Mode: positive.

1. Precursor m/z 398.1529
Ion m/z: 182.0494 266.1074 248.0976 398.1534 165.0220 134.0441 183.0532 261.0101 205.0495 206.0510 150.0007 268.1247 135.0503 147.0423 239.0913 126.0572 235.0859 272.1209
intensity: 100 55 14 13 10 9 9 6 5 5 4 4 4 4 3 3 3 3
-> C16H24N5O5S+; most likely C16H23N5O5S as [M+H]+. No structure assigned. Confidence 0.94. Retention time: 2.4 min.
Chance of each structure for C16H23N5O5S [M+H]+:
- 2-Methylthioribosyl-trans-zeatin, CSc1nc(NCC=C(C)CO)c2ncn(C3OC(CO)C(O)C3O)c2n1 0.48
- CSc1nc(NC(O)C=C(C)C)c2ncn(C3OC(CO)C(O)C3O)c2n1 0.04
- none of these 0.48

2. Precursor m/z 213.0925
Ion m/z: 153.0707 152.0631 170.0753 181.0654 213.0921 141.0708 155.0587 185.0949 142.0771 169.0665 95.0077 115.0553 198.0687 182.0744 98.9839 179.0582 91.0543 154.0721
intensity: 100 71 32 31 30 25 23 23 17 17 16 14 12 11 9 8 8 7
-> C14H13O2+; most likely C14H12O2 as [M+H]+. No structure assigned. Confidence 0.94. Retention time: 3.2 min.

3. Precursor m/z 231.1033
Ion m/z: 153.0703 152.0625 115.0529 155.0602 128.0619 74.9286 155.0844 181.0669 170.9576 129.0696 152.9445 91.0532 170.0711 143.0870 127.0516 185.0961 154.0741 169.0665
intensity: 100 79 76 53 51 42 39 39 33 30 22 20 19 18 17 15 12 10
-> C14H15O3+; most likely C14H14O3 as [M+H]+. No structure assigned. Confidence 0.94. Retention time: 3.4 min.
Chance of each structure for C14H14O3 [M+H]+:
- Kawain, COC1=CC(=O)OC(C=Cc2ccccc2)C1 0.11
- none of these 0.89

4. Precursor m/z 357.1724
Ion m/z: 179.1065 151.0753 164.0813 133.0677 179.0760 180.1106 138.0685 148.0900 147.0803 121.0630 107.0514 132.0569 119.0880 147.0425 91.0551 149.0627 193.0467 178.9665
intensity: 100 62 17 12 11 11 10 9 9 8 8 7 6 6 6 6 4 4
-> COc1ccc(CC(C)Oc2ccc(C=CC=O)cc2OC)cc1OC; C21H24O5, [M+H]+. No standard was run. Likely class: Cinnamaldehydes. Confidence 1.00. Retention time: 3.5 min.
Chance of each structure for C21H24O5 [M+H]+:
- COc1ccc(CC(C)Oc2ccc(C=CC=O)cc2OC)cc1OC 1.00
- none of these 0.00

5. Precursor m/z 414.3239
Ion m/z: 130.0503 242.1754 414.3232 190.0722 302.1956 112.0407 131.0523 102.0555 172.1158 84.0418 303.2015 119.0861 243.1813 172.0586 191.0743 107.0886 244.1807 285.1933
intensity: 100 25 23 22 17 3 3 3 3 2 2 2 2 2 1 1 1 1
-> C23H44NO5+; most likely C23H43NO5 as [M+H]+. No structure assigned. Confidence 0.95. Retention time: 4.9 min.

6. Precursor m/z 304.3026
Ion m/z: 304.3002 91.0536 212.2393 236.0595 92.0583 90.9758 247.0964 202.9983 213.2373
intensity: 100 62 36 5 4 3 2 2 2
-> [M]+ of C21H38N: Benzododecinium, CCCCCCCCCCCC[N+](C)(C)Cc1ccccc1, or an isomer much like it. Likely class: Benzene and substituted derivatives. Confidence 0.95. Retention time: 7.7 min.
Chance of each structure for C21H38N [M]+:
- Benzododecinium, CCCCCCCCCCCC[N+](C)(C)Cc1ccccc1 0.48
- none of these 0.52

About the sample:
Mass spectrometer: Maxis II HD Bruker q-TOF
Preparation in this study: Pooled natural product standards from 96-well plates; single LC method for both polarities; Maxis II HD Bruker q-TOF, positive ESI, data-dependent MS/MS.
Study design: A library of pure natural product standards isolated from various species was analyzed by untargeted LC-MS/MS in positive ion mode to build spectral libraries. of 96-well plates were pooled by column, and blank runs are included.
Sample: run type: standard
Title: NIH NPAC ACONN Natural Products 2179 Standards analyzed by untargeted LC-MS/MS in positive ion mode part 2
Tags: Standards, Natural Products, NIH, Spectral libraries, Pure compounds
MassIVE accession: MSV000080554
